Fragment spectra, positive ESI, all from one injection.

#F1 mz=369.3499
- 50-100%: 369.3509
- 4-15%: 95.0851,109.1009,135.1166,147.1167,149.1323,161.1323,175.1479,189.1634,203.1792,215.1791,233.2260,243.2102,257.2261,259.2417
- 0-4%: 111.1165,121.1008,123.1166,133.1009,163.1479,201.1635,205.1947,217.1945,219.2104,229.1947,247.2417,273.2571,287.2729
Ion formula C27H45+; adduct and structure open. Class: Steroids and steroid derivatives. Elutes at 28.1 min.
Peak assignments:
- m/z 369.3509 C27H45+ (precursor)
- m/z 287.2729 C21H35+ loss of C6H10
- m/z 273.2571 C20H33+ loss of C7H12
- m/z 259.2417 C19H31+ loss of C8H14
- m/z 257.2261 C19H29+ loss of C8H16
- m/z 247.2417 C18H31+ loss of C9H14
- m/z 243.2102 C18H27+ loss of C9H18
- m/z 233.2260 C17H29+ loss of C10H16
- m/z 229.1947 C17H25+ loss of C10H20
- m/z 219.2104 C16H27+ loss of C11H18
- m/z 217.1945 C16H25+ loss of C11H20
- m/z 215.1791 C16H23+ loss of C11H22
- m/z 205.1947 C15H25+ loss of C12H20
- m/z 203.1792 C15H23+ loss of C12H22
- m/z 201.1635 C15H21+ loss of C12H24
- m/z 189.1634 C14H21+ loss of C13H24
- m/z 175.1479 C13H19+ loss of C14H26
- m/z 163.1479 C12H19+
- m/z 161.1323 C12H17+
- m/z 149.1323 C11H17+
- m/z 147.1167 C11H15+
- m/z 135.1166 C10H15+
- m/z 133.1009 C10H13+
- m/z 123.1166 C9H15+
- m/z 121.1008 C9H13+
- m/z 111.1165 C8H15+
- m/z 109.1009 C8H13+
- m/z 95.0851 C7H11+

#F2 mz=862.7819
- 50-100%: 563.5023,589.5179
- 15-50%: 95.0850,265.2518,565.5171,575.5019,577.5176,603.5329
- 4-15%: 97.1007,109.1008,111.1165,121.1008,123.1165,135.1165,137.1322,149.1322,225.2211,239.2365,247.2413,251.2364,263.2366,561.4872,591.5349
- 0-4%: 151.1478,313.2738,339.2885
[M+NH4]+ of TG 51:2, C54H100O6 (rule-based lipid annotation). Elutes at 28.1 min.
Peak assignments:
- m/z 603.5329 C39H71O4+
- m/z 591.5349 C38H71O4+
- m/z 589.5179 C38H69O4+
- m/z 577.5176 C37H69O4+
- m/z 575.5019 C37H67O4+
- m/z 565.5171 C36H69O4+
- m/z 563.5023 C36H67O4+
- m/z 561.4872 C36H65O4+
- m/z 265.2518 C18H33O+
- m/z 263.2366 C18H31O+
- m/z 251.2364 C17H31O+
- m/z 247.2413 C18H31+
- m/z 239.2365 C16H31O+
- m/z 225.2211 C15H29O+
- m/z 149.1322 C11H17+
- m/z 137.1322 C10H17+
- m/z 135.1165 C10H15+
- m/z 123.1165 C9H15+
- m/z 121.1008 C9H13+
- m/z 111.1165 C8H15+
- m/z 109.1008 C8H13+
- m/z 97.1007 C7H13+
- m/z 95.0850 C7H11+

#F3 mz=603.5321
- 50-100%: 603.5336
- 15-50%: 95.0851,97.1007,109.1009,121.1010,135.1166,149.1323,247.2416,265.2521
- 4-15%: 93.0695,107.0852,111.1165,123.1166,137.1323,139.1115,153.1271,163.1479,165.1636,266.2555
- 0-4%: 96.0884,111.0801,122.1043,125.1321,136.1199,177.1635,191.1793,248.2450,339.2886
Ion formula C39H71O4+; adduct and structure open. Class: Glycerolipids. Elutes at 28.2 min.
Peak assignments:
- m/z 603.5336 C39H71O4+ (precursor)
- m/z 339.2886 C21H39O3+
- m/z 265.2521 C18H33O+
- m/z 247.2416 C18H31+
- m/z 191.1793 C14H23+
- m/z 177.1635 C13H21+
- m/z 165.1636 C12H21+
- m/z 163.1479 C12H19+
- m/z 153.1271 C10H17O+
- m/z 149.1323 C11H17+
- m/z 139.1115 C9H15O+
- m/z 137.1323 C10H17+
- m/z 135.1166 C10H15+
- m/z 125.1321 C9H17+
- m/z 123.1166 C9H15+
- m/z 121.1010 C9H13+
- m/z 111.1165 C8H15+
- m/z 111.0801 C7H11O+
- m/z 109.1009 C8H13+
- m/z 107.0852 C8H11+
- m/z 97.1007 C7H13+
- m/z 95.0851 C7H11+
- m/z 93.0695 C7H9+

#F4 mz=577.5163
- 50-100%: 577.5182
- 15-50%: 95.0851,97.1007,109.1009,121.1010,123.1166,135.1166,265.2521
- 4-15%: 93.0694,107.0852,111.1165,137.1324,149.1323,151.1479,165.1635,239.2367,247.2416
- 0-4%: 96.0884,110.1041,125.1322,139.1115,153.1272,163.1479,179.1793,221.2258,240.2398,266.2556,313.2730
Ion formula C37H69O4+; adduct and structure open. Class: Glycerolipids. Elutes at 28.2 min.
Peak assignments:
- m/z 577.5182 C37H69O4+ (precursor)
- m/z 265.2521 C18H33O+
- m/z 247.2416 C18H31+
- m/z 239.2367 C16H31O+
- m/z 221.2258 C16H29+
- m/z 165.1635 C12H21+
- m/z 163.1479 C12H19+
- m/z 153.1272 C10H17O+
- m/z 151.1479 C11H19+
- m/z 149.1323 C11H17+
- m/z 139.1115 C9H15O+
- m/z 137.1324 C10H17+
- m/z 135.1166 C10H15+
- m/z 125.1322 C9H17+
- m/z 123.1166 C9H15+
- m/z 121.1010 C9H13+
- m/z 111.1165 C8H15+
- m/z 109.1009 C8H13+
- m/z 107.0852 C8H11+
- m/z 97.1007 C7H13+
- m/z 95.0851 C7H11+
- m/z 93.0694 C7H9+

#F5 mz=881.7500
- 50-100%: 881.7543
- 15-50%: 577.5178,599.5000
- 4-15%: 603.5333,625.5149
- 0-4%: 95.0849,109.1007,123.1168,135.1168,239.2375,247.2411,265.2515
Ion C55H102NaO6+, likely [M+Na]+ of C55H102O6; structure open. Class: Glycerolipids. Elutes at 28.3 min.
Peak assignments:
- m/z 881.7543 C55H102NaO6+ (precursor)
- m/z 625.5149 C39H70NaO4+
- m/z 603.5333 C39H71O4+
- m/z 577.5178 C37H69O4+
- m/z 265.2515 C18H33O+
- m/z 109.1007 C8H13+
- m/z 95.0849 C7H11+

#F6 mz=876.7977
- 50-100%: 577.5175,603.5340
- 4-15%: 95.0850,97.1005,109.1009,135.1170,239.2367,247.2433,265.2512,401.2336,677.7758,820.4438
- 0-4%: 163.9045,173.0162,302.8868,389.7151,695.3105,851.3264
Level 3: TG 52:2 | C55H102O6 | [M+NH4]+. Elutes at 28.3 min.
Peak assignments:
- m/z 603.5340 C39H71O4+
- m/z 577.5175 C37H69O4+
- m/z 265.2512 C18H33O+
- m/z 239.2367 C16H31O+
- m/z 135.1170 C10H15+
- m/z 109.1009 C8H13+
- m/z 97.1005 C7H13+
- m/z 95.0850 C7H11+

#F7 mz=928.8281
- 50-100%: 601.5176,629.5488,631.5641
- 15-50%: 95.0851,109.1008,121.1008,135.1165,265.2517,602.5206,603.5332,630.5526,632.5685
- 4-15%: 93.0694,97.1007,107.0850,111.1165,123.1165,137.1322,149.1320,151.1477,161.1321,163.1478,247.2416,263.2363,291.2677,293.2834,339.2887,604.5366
[M+NH4]+ of TG 56:4, C59H106O6 (rule-based lipid annotation). Elutes at 28.3 min.
Peak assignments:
- m/z 631.5641 C41H75O4+
- m/z 629.5488 C41H73O4+
- m/z 603.5332 C39H71O4+
- m/z 601.5176 C39H69O4+
- m/z 339.2887 C21H39O3+
- m/z 293.2834 C20H37O+
- m/z 291.2677 C20H35O+
- m/z 265.2517 C18H33O+
- m/z 263.2363 C18H31O+
- m/z 247.2416 C18H31+
- m/z 163.1478 C12H19+
- m/z 161.1321 C12H17+
- m/z 151.1477 C11H19+
- m/z 149.1320 C11H17+
- m/z 137.1322 C10H17+
- m/z 135.1165 C10H15+
- m/z 123.1165 C9H15+
- m/z 121.1008 C9H13+
- m/z 111.1165 C8H15+
- m/z 109.1008 C8H13+
- m/z 107.0850 C8H11+
- m/z 97.1007 C7H13+
- m/z 95.0851 C7H11+
- m/z 93.0694 C7H9+

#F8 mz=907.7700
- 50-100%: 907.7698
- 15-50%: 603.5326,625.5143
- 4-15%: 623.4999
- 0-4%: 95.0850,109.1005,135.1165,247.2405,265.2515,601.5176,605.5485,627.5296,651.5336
Ion C57H104NaO6+, likely [M+Na]+ of C57H104O6; structure open. Class: Glycerolipids. Elutes at 28.3 min.
Peak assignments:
- m/z 907.7698 C57H104NaO6+ (precursor)
- m/z 627.5296 C39H72NaO4+
- m/z 625.5143 C39H70NaO4+
- m/z 623.4999 C39H68NaO4+
- m/z 601.5176 C39H69O4+
- m/z 265.2515 C18H33O+
- m/z 95.0850 C7H11+

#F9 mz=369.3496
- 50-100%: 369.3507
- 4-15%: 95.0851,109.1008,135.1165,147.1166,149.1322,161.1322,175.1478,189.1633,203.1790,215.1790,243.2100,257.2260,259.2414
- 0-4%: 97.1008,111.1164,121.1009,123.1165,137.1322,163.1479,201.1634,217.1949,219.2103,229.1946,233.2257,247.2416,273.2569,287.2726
Ion formula C27H45+; adduct and structure open. Class: Steroids and steroid derivatives. Elutes at 28.4 min.
Peak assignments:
- m/z 369.3507 C27H45+ (precursor)
- m/z 287.2726 C21H35+ loss of C6H10
- m/z 273.2569 C20H33+ loss of C7H12
- m/z 259.2414 C19H31+ loss of C8H14
- m/z 257.2260 C19H29+ loss of C8H16
- m/z 247.2416 C18H31+ loss of C9H14
- m/z 243.2100 C18H27+ loss of C9H18
- m/z 233.2257 C17H29+ loss of C10H16
- m/z 229.1946 C17H25+ loss of C10H20
- m/z 219.2103 C16H27+ loss of C11H18
- m/z 217.1949 C16H25+ loss of C11H20
- m/z 215.1790 C16H23+ loss of C11H22
- m/z 203.1790 C15H23+ loss of C12H22
- m/z 201.1634 C15H21+ loss of C12H24
- m/z 189.1633 C14H21+ loss of C13H24
- m/z 175.1478 C13H19+ loss of C14H26
- m/z 163.1479 C12H19+
- m/z 161.1322 C12H17+
- m/z 149.1322 C11H17+
- m/z 147.1166 C11H15+
- m/z 137.1322 C10H17+
- m/z 135.1165 C10H15+
- m/z 123.1165 C9H15+
- m/z 121.1009 C9H13+
- m/z 111.1164 C8H15+
- m/z 109.1008 C8H13+
- m/z 97.1008 C7H13+
- m/z 95.0851 C7H11+

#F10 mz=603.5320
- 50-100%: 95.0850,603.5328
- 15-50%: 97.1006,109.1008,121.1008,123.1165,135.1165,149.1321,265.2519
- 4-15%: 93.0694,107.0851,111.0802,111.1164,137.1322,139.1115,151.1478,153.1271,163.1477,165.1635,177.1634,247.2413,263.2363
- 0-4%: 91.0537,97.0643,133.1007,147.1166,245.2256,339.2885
Ion formula C39H71O4+; adduct and structure open. Class: Glycerolipids. Elutes at 28.4 min.
Peak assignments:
- m/z 603.5328 C39H71O4+ (precursor)
- m/z 339.2885 C21H39O3+
- m/z 265.2519 C18H33O+
- m/z 263.2363 C18H31O+
- m/z 247.2413 C18H31+
- m/z 245.2256 C18H29+
- m/z 177.1634 C13H21+
- m/z 165.1635 C12H21+
- m/z 163.1477 C12H19+
- m/z 153.1271 C10H17O+
- m/z 151.1478 C11H19+
- m/z 149.1321 C11H17+
- m/z 147.1166 C11H15+
- m/z 139.1115 C9H15O+
- m/z 137.1322 C10H17+
- m/z 135.1165 C10H15+
- m/z 133.1007 C10H13+
- m/z 123.1165 C9H15+
- m/z 121.1008 C9H13+
- m/z 111.1164 C8H15+
- m/z 111.0802 C7H11O+
- m/z 109.1008 C8H13+
- m/z 107.0851 C8H11+
- m/z 97.1006 C7H13+
- m/z 97.0643 C6H9O+
- m/z 95.0850 C7H11+
- m/z 93.0694 C7H9+
- m/z 91.0537 C7H7+

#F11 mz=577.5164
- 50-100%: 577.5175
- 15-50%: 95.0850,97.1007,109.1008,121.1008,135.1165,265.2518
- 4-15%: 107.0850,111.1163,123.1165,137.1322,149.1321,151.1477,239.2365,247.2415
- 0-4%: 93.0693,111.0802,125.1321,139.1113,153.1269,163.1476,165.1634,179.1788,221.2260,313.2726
Ion formula C37H69O4+; adduct and structure open. Class: Glycerolipids. Elutes at 28.4 min.
Peak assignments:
- m/z 577.5175 C37H69O4+ (precursor)
- m/z 265.2518 C18H33O+
- m/z 247.2415 C18H31+
- m/z 239.2365 C16H31O+
- m/z 221.2260 C16H29+
- m/z 165.1634 C12H21+
- m/z 163.1476 C12H19+
- m/z 153.1269 C10H17O+
- m/z 151.1477 C11H19+
- m/z 149.1321 C11H17+
- m/z 139.1113 C9H15O+
- m/z 137.1322 C10H17+
- m/z 135.1165 C10H15+
- m/z 125.1321 C9H17+
- m/z 123.1165 C9H15+
- m/z 121.1008 C9H13+
- m/z 111.1163 C8H15+
- m/z 111.0802 C7H11O+
- m/z 109.1008 C8H13+
- m/z 107.0850 C8H11+
- m/z 97.1007 C7H13+
- m/z 95.0850 C7H11+
- m/z 93.0693 C7H9+

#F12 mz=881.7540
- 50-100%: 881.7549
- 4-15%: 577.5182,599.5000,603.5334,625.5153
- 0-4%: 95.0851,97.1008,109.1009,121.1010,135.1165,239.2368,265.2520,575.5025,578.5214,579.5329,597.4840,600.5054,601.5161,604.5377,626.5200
Ion C55H102NaO6+, likely [M+Na]+ of C55H102O6; structure open. Class: Glycerolipids. Elutes at 28.4 min.
Peak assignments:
- m/z 881.7549 C55H102NaO6+ (precursor)
- m/z 625.5153 C39H70NaO4+
- m/z 603.5334 C39H71O4+
- m/z 597.4840 C37H66NaO4+
- m/z 577.5182 C37H69O4+
- m/z 575.5025 C37H67O4+
- m/z 265.2520 C18H33O+
- m/z 239.2368 C16H31O+
- m/z 135.1165 C10H15+
- m/z 121.1010 C9H13+
- m/z 109.1009 C8H13+
- m/z 97.1008 C7H13+
- m/z 95.0851 C7H11+

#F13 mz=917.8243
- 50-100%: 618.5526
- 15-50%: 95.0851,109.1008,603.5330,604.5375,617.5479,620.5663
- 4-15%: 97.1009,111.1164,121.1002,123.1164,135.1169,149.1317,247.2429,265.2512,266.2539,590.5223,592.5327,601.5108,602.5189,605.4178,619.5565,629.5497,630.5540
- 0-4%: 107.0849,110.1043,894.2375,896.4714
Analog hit: TG 53:3 | [M+NH4]+ | delta +29.0265 | +CH3N. 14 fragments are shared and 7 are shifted. So [M+NH4]+ of C57H105NO6. The formula is firmer than the structure. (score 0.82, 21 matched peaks). Elutes at 28.4 min.
Peak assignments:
- m/z 629.5497 C41H73O4+
- m/z 617.5479 C40H73O4+
- m/z 603.5330 C39H71O4+
- m/z 265.2512 C18H33O+
- m/z 149.1317 C11H17+
- m/z 135.1169 C10H15+
- m/z 123.1164 C9H15+
- m/z 121.1002 C9H13+
- m/z 111.1164 C8H15+
- m/z 109.1008 C8H13+
- m/z 107.0849 C8H11+
- m/z 97.1009 C7H13+
- m/z 95.0851 C7H11+

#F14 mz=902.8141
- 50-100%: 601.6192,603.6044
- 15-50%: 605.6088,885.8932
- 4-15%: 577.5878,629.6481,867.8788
Ion formula C57H108NO6+; adduct and structure open. Elutes at 28.5 min.
Peak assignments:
- m/z 603.6044 C41H79O2+

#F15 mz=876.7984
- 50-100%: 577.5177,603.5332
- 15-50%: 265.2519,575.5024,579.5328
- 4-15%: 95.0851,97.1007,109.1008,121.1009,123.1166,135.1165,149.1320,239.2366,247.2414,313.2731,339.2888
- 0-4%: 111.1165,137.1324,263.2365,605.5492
[M+NH4]+ of TG 52:2, C55H102O6 (rule-based lipid annotation). Elutes at 28.5 min.
Peak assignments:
- m/z 603.5332 C39H71O4+
- m/z 579.5328 C37H71O4+
- m/z 577.5177 C37H69O4+
- m/z 575.5024 C37H67O4+
- m/z 339.2888 C21H39O3+
- m/z 313.2731 C19H37O3+
- m/z 265.2519 C18H33O+
- m/z 247.2414 C18H31+
- m/z 239.2366 C16H31O+
- m/z 149.1320 C11H17+
- m/z 135.1165 C10H15+
- m/z 123.1166 C9H15+
- m/z 121.1009 C9H13+
- m/z 109.1008 C8H13+
- m/z 97.1007 C7H13+
- m/z 95.0851 C7H11+

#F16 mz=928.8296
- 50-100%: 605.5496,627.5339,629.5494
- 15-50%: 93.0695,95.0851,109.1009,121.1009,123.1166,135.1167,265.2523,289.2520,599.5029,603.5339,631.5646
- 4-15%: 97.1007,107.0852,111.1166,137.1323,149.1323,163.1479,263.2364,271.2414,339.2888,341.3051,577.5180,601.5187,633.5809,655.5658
Level 3: TG 56:4 | C59H106O6 | [M+NH4]+. Elutes at 28.5 min.
Peak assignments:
- m/z 655.5658 C43H75O4+
- m/z 633.5809 C41H77O4+
- m/z 631.5646 C41H75O4+
- m/z 629.5494 C41H73O4+
- m/z 627.5339 C41H71O4+
- m/z 605.5496 C39H73O4+
- m/z 603.5339 C39H71O4+
- m/z 601.5187 C39H69O4+
- m/z 599.5029 C39H67O4+
- m/z 577.5180 C37H69O4+
- m/z 341.3051 C21H41O3+
- m/z 339.2888 C21H39O3+
- m/z 289.2520 C20H33O+
- m/z 271.2414 C20H31+
- m/z 265.2523 C18H33O+
- m/z 263.2364 C18H31O+
- m/z 163.1479 C12H19+
- m/z 149.1323 C11H17+
- m/z 137.1323 C10H17+
- m/z 135.1167 C10H15+
- m/z 123.1166 C9H15+
- m/z 121.1009 C9H13+
- m/z 111.1166 C8H15+
- m/z 109.1009 C8H13+
- m/z 107.0852 C8H11+
- m/z 97.1007 C7H13+
- m/z 95.0851 C7H11+
- m/z 93.0695 C7H9+

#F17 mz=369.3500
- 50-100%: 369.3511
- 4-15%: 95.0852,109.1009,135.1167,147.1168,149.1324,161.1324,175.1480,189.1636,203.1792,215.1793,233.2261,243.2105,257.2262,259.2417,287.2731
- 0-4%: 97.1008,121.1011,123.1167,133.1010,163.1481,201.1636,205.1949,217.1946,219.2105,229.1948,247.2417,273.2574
Ion formula C27H45+; adduct and structure open. Class: Steroids and steroid derivatives. Elutes at 28.5 min.
Peak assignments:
- m/z 369.3511 C27H45+ (precursor)
- m/z 287.2731 C21H35+ loss of C6H10
- m/z 273.2574 C20H33+ loss of C7H12
- m/z 259.2417 C19H31+ loss of C8H14
- m/z 257.2262 C19H29+ loss of C8H16
- m/z 247.2417 C18H31+ loss of C9H14
- m/z 243.2105 C18H27+ loss of C9H18
- m/z 233.2261 C17H29+ loss of C10H16
- m/z 229.1948 C17H25+ loss of C10H20
- m/z 219.2105 C16H27+ loss of C11H18
- m/z 217.1946 C16H25+ loss of C11H20
- m/z 215.1793 C16H23+ loss of C11H22
- m/z 205.1949 C15H25+ loss of C12H20
- m/z 203.1792 C15H23+ loss of C12H22
- m/z 201.1636 C15H21+ loss of C12H24
- m/z 189.1636 C14H21+ loss of C13H24
- m/z 175.1480 C13H19+ loss of C14H26
- m/z 163.1481 C12H19+
- m/z 161.1324 C12H17+
- m/z 149.1324 C11H17+
- m/z 147.1168 C11H15+
- m/z 135.1167 C10H15+
- m/z 133.1010 C10H13+
- m/z 123.1167 C9H15+
- m/z 121.1011 C9H13+
- m/z 109.1009 C8H13+
- m/z 97.1008 C7H13+
- m/z 95.0852 C7H11+

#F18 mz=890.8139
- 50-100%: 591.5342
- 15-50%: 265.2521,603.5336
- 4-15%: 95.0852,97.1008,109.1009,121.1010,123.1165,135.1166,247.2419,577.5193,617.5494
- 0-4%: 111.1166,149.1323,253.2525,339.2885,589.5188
[M+NH4]+ of TG 53:2, C56H104O6 (rule-based lipid annotation). Elutes at 28.6 min.
Peak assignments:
- m/z 617.5494 C40H73O4+
- m/z 603.5336 C39H71O4+
- m/z 591.5342 C38H71O4+
- m/z 577.5193 C37H69O4+
- m/z 265.2521 C18H33O+
- m/z 247.2419 C18H31+
- m/z 135.1166 C10H15+
- m/z 123.1165 C9H15+
- m/z 121.1010 C9H13+
- m/z 109.1009 C8H13+
- m/z 97.1008 C7H13+
- m/z 95.0852 C7H11+

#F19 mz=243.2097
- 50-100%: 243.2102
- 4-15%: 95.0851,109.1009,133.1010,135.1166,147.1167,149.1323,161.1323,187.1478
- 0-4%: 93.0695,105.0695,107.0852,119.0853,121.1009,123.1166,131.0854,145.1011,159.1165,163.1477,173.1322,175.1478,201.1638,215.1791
Ion formula C18H27+; adduct and structure open. Elutes at 28.6 min.
Peak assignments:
- m/z 243.2102 C18H27+ (precursor)
- m/z 215.1791 C16H23+ loss of C2H4
- m/z 201.1638 C15H21+ loss of C3H6
- m/z 187.1478 C14H19+ loss of C4H8
- m/z 175.1478 C13H19+ loss of C5H8
- m/z 173.1322 C13H17+ loss of C5H10
- m/z 163.1477 C12H19+ loss of C6H8
- m/z 161.1323 C12H17+ loss of C6H10
- m/z 159.1165 C12H15+ loss of C6H12
- m/z 149.1323 C11H17+ loss of C7H10
- m/z 147.1167 C11H15+ loss of C7H12
- m/z 145.1011 C11H13+ loss of C7H14
- m/z 135.1166 C10H15+ loss of C8H12
- m/z 133.1010 C10H13+ loss of C8H14
- m/z 131.0854 C10H11+ loss of C8H16
- m/z 123.1166 C9H15+ loss of C9H12
- m/z 121.1009 C9H13+ loss of C9H14
- m/z 119.0853 C9H11+ loss of C9H16
- m/z 109.1009 C8H13+ loss of C10H14
- m/z 107.0852 C8H11+ loss of C10H16
- m/z 105.0695 C8H9+ loss of C10H18
- m/z 95.0851 C7H11+ loss of C11H16
- m/z 93.0695 C7H9+ loss of C11H18

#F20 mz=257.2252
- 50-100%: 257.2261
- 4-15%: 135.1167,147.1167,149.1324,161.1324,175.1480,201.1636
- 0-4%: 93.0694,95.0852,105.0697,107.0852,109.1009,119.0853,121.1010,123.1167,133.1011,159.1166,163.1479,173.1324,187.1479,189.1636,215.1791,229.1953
Ion formula C19H29+; adduct and structure open. Class: Steroids and steroid derivatives. Elutes at 28.6 min.
Peak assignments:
- m/z 257.2261 C19H29+ (precursor)
- m/z 229.1953 C17H25+ loss of C2H4
- m/z 215.1791 C16H23+ loss of C3H6
- m/z 201.1636 C15H21+ loss of C4H8
- m/z 189.1636 C14H21+ loss of C5H8
- m/z 187.1479 C14H19+ loss of C5H10
- m/z 175.1480 C13H19+ loss of C6H10
- m/z 173.1324 C13H17+ loss of C6H12
- m/z 163.1479 C12H19+ loss of C7H10
- m/z 161.1324 C12H17+ loss of C7H12
- m/z 159.1166 C12H15+ loss of C7H14
- m/z 149.1324 C11H17+ loss of C8H12
- m/z 147.1167 C11H15+ loss of C8H14
- m/z 135.1167 C10H15+ loss of C9H14
- m/z 133.1011 C10H13+ loss of C9H16
- m/z 123.1167 C9H15+ loss of C10H14
- m/z 121.1010 C9H13+ loss of C10H16
- m/z 119.0853 C9H11+ loss of C10H18
- m/z 109.1009 C8H13+ loss of C11H16
- m/z 107.0852 C8H11+ loss of C11H18
- m/z 105.0697 C8H9+ loss of C11H20
- m/z 95.0852 C7H11+ loss of C12H18
- m/z 93.0694 C7H9+ loss of C12H20

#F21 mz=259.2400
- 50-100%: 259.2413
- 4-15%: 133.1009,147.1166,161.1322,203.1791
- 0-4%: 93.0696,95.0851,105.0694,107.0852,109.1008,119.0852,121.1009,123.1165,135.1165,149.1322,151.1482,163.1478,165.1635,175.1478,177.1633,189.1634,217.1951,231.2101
Ion formula C19H31+; adduct and structure open. Elutes at 28.7 min.
Peak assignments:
- m/z 259.2413 C19H31+ (precursor)
- m/z 231.2101 C17H27+ loss of C2H4
- m/z 217.1951 C16H25+ loss of C3H6
- m/z 203.1791 C15H23+ loss of C4H8
- m/z 189.1634 C14H21+ loss of C5H10
- m/z 177.1633 C13H21+ loss of C6H10
- m/z 175.1478 C13H19+ loss of C6H12
- m/z 165.1635 C12H21+ loss of C7H10
- m/z 163.1478 C12H19+ loss of C7H12
- m/z 161.1322 C12H17+ loss of C7H14
- m/z 151.1482 C11H19+ loss of C8H12
- m/z 149.1322 C11H17+ loss of C8H14
- m/z 147.1166 C11H15+ loss of C8H16
- m/z 135.1165 C10H15+ loss of C9H16
- m/z 133.1009 C10H13+ loss of C9H18
- m/z 123.1165 C9H15+ loss of C10H16
- m/z 121.1009 C9H13+ loss of C10H18
- m/z 119.0852 C9H11+ loss of C10H20
- m/z 109.1008 C8H13+ loss of C11H18
- m/z 107.0852 C8H11+ loss of C11H20
- m/z 105.0694 C8H9+ loss of C11H22
- m/z 95.0851 C7H11+ loss of C12H20
- m/z 93.0696 C7H9+ loss of C12H22

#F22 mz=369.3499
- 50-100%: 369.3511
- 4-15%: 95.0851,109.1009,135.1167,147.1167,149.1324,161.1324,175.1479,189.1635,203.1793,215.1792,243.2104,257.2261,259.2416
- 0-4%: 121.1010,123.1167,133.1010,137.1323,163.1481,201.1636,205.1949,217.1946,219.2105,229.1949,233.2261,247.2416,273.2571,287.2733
Ion formula C27H45+; adduct and structure open. Class: Steroids and steroid derivatives. Elutes at 28.7 min.
Peak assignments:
- m/z 369.3511 C27H45+ (precursor)
- m/z 287.2733 C21H35+ loss of C6H10
- m/z 273.2571 C20H33+ loss of C7H12
- m/z 259.2416 C19H31+ loss of C8H14
- m/z 257.2261 C19H29+ loss of C8H16
- m/z 247.2416 C18H31+ loss of C9H14
- m/z 243.2104 C18H27+ loss of C9H18
- m/z 233.2261 C17H29+ loss of C10H16
- m/z 229.1949 C17H25+ loss of C10H20
- m/z 219.2105 C16H27+ loss of C11H18
- m/z 217.1946 C16H25+ loss of C11H20
- m/z 215.1792 C16H23+ loss of C11H22
- m/z 205.1949 C15H25+ loss of C12H20
- m/z 203.1793 C15H23+ loss of C12H22
- m/z 201.1636 C15H21+ loss of C12H24
- m/z 189.1635 C14H21+ loss of C13H24
- m/z 175.1479 C13H19+ loss of C14H26
- m/z 163.1481 C12H19+
- m/z 161.1324 C12H17+
- m/z 149.1324 C11H17+
- m/z 147.1167 C11H15+
- m/z 137.1323 C10H17+
- m/z 135.1167 C10H15+
- m/z 133.1010 C10H13+
- m/z 123.1167 C9H15+
- m/z 121.1010 C9H13+
- m/z 109.1009 C8H13+
- m/z 95.0851 C7H11+

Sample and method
Organism: Homo sapiens
Mass spectrometer: LTQ Velos ETD
Study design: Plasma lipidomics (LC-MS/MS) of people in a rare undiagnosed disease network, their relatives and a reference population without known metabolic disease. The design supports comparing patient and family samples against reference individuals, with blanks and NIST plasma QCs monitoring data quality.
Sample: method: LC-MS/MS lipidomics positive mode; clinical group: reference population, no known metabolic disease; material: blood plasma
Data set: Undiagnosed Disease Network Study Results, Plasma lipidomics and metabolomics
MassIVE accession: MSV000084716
